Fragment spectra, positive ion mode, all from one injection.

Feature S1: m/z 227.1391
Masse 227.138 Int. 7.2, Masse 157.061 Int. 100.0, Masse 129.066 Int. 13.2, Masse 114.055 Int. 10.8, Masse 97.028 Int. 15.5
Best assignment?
C11H19N2O3+; most likely C11H18N2O3 as [M+H]+. No structure assigned. Likely class: Azolidines. Confidence 1.00. Retention time: 0.1 min.
Chance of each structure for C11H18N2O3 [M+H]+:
- pentobarbital, CCCC(C)C1(CC)C(=O)NC(=O)NC1=O, p=30%
- 5-ethyl-5-pentan-3-yl-1,3-diazinane-2,4,6-trione, CCC(CC)C1(CC)C(=O)NC(=O)NC1=O, p=7%
- Amobarbital, CCC1(CCC(C)C)C(=O)N=C(O)NC1=O, p=4%
- 5-ethyl-5-(2-methylbutan-2-yl)-1,3-diazinane-2,4,6-trione, CCC(C)(C)C1(CC)C(=O)NC(=O)NC1=O, p=3%
- not listed, p=56%
Peak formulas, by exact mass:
- 97.028 = C5H5O2+
- 114.055 = C5H8NO2+
- 129.066 = C5H9N2O2+ loss of C6H10O
- 157.061 = C6H9N2O3+ loss of C5H10
- 227.138 = precursor

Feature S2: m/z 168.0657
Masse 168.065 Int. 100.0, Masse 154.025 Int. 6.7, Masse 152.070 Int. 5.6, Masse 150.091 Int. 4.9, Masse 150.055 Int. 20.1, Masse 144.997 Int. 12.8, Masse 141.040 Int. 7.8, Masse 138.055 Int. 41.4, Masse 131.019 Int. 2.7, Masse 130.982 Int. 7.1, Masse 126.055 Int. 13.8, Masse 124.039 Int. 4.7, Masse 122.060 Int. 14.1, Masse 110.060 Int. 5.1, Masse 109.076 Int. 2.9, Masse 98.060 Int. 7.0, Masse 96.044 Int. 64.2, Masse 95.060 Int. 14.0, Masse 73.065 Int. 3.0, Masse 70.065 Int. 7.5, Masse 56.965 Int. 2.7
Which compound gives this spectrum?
Composition C8H10NO3+; not identified further. Confidence 1.00. Retention time: 0.3 min.
Peak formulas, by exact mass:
- 70.065 = C4H8N+ loss of C4H2O3
- 96.044 = C5H6NO+ loss of C3H4O2
- 98.060 = C5H8NO+ loss of C3H2O2
- 110.060 = C6H8NO+ loss of C2H2O2
- 122.060 = C7H8NO+ loss of CH2O2
- 124.039 = C6H6NO2+ loss of C2H4O
- 126.055 = C6H8NO2+ loss of C2H2O
- 138.055 = C7H8NO2+ loss of CH2O
- 150.055 = C8H8NO2+ loss of H2O
- 168.065 = precursor

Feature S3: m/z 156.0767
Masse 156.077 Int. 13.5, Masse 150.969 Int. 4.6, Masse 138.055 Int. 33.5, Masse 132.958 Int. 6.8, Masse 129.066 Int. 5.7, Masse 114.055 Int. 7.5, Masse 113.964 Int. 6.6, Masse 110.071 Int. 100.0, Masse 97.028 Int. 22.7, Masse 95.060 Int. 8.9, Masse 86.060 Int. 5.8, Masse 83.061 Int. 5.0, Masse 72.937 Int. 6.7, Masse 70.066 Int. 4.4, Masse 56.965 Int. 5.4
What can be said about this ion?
Best structure, with high confidence: histidine, NC(Cc1c[nH]cn1)C(=O)O (C6H9N3O2, [M+H]+). Confidence 0.93. Retention time: 0.3 min.
Chance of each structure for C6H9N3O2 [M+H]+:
- histidine, NC(Cc1c[nH]cn1)C(=O)O, p=93%
- not listed, p=7%
Peak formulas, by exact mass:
- 70.066 = C4H8N+ loss of C2H2N2O2
- 83.061 = C4H7N2+ (piece *Cc1c[nH]cn1)
- 86.060 = C4H8NO+ loss of C2H2N2O
- 95.060 = C5H7N2+ loss of CH3NO2
- 97.028 = C5H5O2+ loss of CH5N3
- 110.071 = C5H8N3+ histidine immonium
- 114.055 = C5H8NO2+ loss of CH2N2
- 129.066 = C5H9N2O2+ loss of HCN
- 156.077 = precursor

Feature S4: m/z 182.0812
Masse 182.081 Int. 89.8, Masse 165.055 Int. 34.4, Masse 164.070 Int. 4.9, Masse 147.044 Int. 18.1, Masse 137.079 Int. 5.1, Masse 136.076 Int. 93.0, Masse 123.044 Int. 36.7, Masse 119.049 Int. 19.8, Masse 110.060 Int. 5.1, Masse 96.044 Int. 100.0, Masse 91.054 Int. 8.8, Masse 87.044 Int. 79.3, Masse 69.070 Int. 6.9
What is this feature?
Composition C9H12NO3+; not identified further. Confidence 1.00. Retention time: 0.4 min.
Peak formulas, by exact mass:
- 69.070 = C5H9+
- 87.044 = C4H7O2+ loss of C5H5NO
- 91.054 = C7H7+ loss of C2H5NO3
- 96.044 = C5H6NO+ loss of C4H6O2
- 110.060 = C6H8NO+ loss of C3H4O2
- 119.049 = C8H7O+ loss of CH5NO2
- 123.044 = C7H7O2+ loss of C2H5NO
- 136.076 = C8H10NO+ loss of CH2O2
- 147.044 = C9H7O2+ loss of H2O + NH3
- 164.070 = C9H10NO2+ loss of H2O
- 165.055 = C9H9O3+ loss of NH3
- 182.081 = precursor

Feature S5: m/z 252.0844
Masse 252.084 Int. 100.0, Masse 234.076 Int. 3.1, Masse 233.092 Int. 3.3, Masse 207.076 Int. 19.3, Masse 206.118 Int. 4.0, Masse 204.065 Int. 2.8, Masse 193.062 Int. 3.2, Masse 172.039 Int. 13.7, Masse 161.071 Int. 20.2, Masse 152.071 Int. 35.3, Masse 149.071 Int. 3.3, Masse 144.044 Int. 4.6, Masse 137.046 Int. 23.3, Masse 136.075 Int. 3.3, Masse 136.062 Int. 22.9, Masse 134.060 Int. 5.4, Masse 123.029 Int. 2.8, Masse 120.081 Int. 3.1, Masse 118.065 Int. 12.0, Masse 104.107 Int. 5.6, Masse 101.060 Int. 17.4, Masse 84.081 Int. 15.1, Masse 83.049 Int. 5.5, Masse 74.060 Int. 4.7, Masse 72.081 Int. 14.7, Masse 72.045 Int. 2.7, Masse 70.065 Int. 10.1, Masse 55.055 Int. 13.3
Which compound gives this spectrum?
Composition C10H15NNaO5+; not identified further. Another ion of the same compound would help confirm this. Confidence 0.95. Retention time: 0.4 min.
Peak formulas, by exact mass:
- 55.055 = C4H7+
- 70.065 = C4H8N+
- 72.045 = C3H6NO+
- 72.081 = C4H10N+
- 74.060 = C3H8NO+
- 83.049 = C5H7O+
- 84.081 = C5H10N+
- 101.060 = C5H9O2+
- 118.065 = C8H8N+
- 120.081 = C8H10N+
- 123.029 = C3H7O5+
- 134.060 = C8H8NO+
- 136.075 = C8H10NO+
- 144.044 = C9H6NO+
- 152.071 = C8H10NO2+
- 252.084 = precursor

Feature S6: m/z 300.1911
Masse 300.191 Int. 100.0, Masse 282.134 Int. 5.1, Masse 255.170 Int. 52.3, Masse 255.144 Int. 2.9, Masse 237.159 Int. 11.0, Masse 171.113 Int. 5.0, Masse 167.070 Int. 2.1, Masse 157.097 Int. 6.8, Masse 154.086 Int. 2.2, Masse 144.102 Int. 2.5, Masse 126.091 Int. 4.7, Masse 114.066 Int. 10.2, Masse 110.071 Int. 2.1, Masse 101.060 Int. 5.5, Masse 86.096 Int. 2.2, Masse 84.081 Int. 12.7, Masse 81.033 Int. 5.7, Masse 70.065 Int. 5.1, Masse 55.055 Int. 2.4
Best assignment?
Ion formula probably C14H26N3O4+. Another ion of the same compound would help confirm this. Confidence 0.70. Retention time: 0.4 min.
Peak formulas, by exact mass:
- 55.055 = C4H7+
- 70.065 = C4H8N+
- 81.033 = C5H5O+
- 84.081 = C5H10N+
- 86.096 = C5H12N+
- 101.060 = C5H9O2+
- 110.071 = C5H8N3+
- 114.066 = C4H8N3O+
- 126.091 = C7H12NO+
- 144.102 = C7H14NO2+
- 154.086 = C8H12NO2+
- 157.097 = C7H13N2O2+
- 167.070 = C9H11O3+
- 171.113 = C8H15N2O2+
- 237.159 = C13H21N2O2+ loss of CH5NO2
- 255.170 = C13H23N2O3+ loss of CH3NO
- 300.191 = precursor

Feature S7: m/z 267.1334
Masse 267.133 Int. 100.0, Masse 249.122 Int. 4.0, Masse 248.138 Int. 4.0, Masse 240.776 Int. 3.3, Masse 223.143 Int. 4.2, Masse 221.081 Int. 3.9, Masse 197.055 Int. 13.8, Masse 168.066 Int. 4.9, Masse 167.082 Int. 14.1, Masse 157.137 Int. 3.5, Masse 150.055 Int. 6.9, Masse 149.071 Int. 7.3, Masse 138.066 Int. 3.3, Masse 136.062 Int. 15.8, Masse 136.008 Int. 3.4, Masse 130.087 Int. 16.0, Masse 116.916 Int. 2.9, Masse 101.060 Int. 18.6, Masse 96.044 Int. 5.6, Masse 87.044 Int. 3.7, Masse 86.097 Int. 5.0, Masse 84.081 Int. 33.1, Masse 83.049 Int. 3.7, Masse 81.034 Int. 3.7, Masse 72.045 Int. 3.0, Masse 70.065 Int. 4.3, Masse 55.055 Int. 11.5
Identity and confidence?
Ion formula probably C13H19N2O4+. Another ion of the same compound would help confirm this. Confidence 0.90. Retention time: 0.4 min.
Peak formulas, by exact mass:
- 55.055 = C4H7+
- 70.065 = C4H8N+
- 72.045 = C3H6NO+
- 81.034 = C5H5O+
- 83.049 = C5H7O+
- 84.081 = C5H10N+
- 86.097 = C5H12N+
- 87.044 = C4H7O2+
- 96.044 = C5H6NO+
- 101.060 = C5H9O2+
- 130.087 = C6H12NO2+
- 149.071 = C8H9N2O+
- 150.055 = C8H8NO2+
- 167.082 = C8H11N2O2+
- 168.066 = C8H10NO3+ loss of C5H9NO
- 197.055 = C8H9N2O4+ loss of C5H10
- 221.081 = C12H13O4+ loss of CH6N2
- 249.122 = C13H17N2O3+ loss of H2O
- 267.133 = precursor

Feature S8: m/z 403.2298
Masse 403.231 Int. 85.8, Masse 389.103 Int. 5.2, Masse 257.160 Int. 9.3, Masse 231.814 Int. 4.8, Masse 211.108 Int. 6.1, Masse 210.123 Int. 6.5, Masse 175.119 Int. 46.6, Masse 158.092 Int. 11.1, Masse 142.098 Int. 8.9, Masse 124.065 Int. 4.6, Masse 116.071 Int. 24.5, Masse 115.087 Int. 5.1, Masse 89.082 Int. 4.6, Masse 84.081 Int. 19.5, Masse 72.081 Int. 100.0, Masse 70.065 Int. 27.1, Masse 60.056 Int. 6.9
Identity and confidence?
C16H31N6O6+; most likely C16H30N6O6 as [M+H]+. No structure assigned. Confidence 0.98. Retention time: 0.4 min.
Peak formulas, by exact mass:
- 70.065 = C4H8N+
- 72.081 = C4H10N+
- 84.081 = C5H10N+
- 115.087 = C5H11N2O+
- 116.071 = C5H10NO2+
- 142.098 = C6H12N3O+
- 158.092 = C6H12N3O2+
- 175.119 = C6H15N4O2+
- 210.123 = C10H16N3O2+
- 211.108 = C10H15N2O3+
- 257.160 = C11H21N4O3+
- 403.231 = precursor

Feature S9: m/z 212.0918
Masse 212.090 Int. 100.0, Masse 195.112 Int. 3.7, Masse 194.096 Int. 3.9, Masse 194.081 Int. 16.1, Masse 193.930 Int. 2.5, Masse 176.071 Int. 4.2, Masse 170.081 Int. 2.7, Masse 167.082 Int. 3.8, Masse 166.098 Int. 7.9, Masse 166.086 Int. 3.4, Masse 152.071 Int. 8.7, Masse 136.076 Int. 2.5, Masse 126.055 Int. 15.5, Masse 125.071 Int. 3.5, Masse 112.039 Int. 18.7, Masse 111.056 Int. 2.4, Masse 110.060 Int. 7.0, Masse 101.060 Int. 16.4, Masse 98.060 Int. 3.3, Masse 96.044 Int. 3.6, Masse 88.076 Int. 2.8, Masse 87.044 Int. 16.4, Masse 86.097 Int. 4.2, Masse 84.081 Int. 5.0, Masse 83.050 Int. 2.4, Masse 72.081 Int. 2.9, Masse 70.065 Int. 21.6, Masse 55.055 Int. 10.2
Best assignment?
Composition C10H14NO4+; not identified further. Confidence 0.99. Retention time: 0.4 min.
Peak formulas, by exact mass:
- 55.055 = C4H7+
- 70.065 = C4H8N+
- 72.081 = C4H10N+
- 83.050 = C5H7O+
- 84.081 = C5H10N+
- 87.044 = C4H7O2+
- 88.076 = C4H10NO+
- 96.044 = C5H6NO+
- 98.060 = C5H8NO+
- 101.060 = C5H9O2+
- 110.060 = C6H8NO+
- 112.039 = C5H6NO2+
- 126.055 = C6H8NO2+ loss of C4H6O2
- 136.076 = C8H10NO+ loss of C2H4O3
- 152.071 = C8H10NO2+ loss of C2H4O2
- 166.086 = C9H12NO2+ loss of CH2O2
- 170.081 = C8H12NO3+ loss of C2H2O
- 176.071 = C10H10NO2+ loss of 2 H2O
- 194.081 = C10H12NO3+ loss of H2O
- 212.090 = precursor

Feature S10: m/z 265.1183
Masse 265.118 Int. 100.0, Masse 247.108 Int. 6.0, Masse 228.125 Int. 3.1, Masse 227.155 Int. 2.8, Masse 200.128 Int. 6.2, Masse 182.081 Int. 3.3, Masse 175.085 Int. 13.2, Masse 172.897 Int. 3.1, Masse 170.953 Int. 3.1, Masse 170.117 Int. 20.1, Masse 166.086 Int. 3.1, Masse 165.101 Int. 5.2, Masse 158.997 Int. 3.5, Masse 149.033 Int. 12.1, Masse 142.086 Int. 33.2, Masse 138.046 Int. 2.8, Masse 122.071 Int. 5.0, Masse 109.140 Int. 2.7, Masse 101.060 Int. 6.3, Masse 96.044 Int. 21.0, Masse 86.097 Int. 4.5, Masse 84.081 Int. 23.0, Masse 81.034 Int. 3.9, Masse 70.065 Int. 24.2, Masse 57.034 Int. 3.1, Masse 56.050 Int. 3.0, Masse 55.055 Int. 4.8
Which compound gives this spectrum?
Composition C13H17N2O4+; not identified further. Confidence 0.99. Retention time: 0.4 min.
Peak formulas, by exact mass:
- 55.055 = C4H7+
- 56.050 = C3H6N+
- 57.034 = C3H5O+
- 70.065 = C4H8N+
- 81.034 = C5H5O+
- 84.081 = C5H10N+
- 86.097 = C5H12N+
- 96.044 = C5H6NO+
- 101.060 = C5H9O2+
- 142.086 = C7H12NO2+
- 166.086 = C9H12NO2+ loss of C4H5NO2
- 182.081 = C9H12NO3+ loss of C4H5NO
- 247.108 = C13H15N2O3+ loss of H2O
- 265.118 = precursor

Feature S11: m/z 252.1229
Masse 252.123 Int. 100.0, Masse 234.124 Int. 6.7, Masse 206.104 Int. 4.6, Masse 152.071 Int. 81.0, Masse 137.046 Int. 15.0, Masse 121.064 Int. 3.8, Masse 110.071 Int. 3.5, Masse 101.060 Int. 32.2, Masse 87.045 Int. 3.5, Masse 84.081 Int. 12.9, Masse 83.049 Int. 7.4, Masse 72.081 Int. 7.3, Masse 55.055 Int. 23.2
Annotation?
Composition C13H18NO4+; not identified further. Confidence 1.00. Retention time: 0.5 min.
Peak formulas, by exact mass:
- 55.055 = C4H7+
- 72.081 = C4H10N+
- 83.049 = C5H7O+
- 84.081 = C5H10N+
- 87.045 = C4H7O2+
- 101.060 = C5H9O2+
- 121.064 = C8H9O+
- 152.071 = C8H10NO2+
- 252.123 = precursor

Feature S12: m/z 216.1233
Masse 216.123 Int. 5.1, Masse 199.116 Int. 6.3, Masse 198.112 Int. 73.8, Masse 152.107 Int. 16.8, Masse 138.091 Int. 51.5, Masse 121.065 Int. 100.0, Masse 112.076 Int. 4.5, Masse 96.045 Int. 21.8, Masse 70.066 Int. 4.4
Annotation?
C10H18NO4+; most likely C10H17NO4 as [M+H]+. No structure assigned. Confidence 0.85. Retention time: 0.6 min.
Peak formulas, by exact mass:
- 70.066 = C4H8N+
- 96.045 = C5H6NO+
- 112.076 = C6H10NO+
- 121.065 = C8H9O+ loss of C2H9NO3
- 138.091 = C8H12NO+ loss of C2H6O3
- 152.107 = C9H14NO+ loss of CH2O2 + H2O
- 198.112 = C10H16NO3+ loss of H2O
- 216.123 = precursor

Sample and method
Organism or sample type: Rattus norvegicus
Instrument: Q Exactive
Study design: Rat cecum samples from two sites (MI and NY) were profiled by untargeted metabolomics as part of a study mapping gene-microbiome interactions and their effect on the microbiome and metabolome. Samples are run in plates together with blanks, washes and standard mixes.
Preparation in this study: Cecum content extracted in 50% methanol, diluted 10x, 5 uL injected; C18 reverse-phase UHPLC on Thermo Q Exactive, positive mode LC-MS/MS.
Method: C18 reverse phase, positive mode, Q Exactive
Setting: site MI
Extract: 50% MeOH
Material: cecum
Title: CMI - SEED - Cecum Metabolomics
Keywords: rat, cecum, SEED, CMI
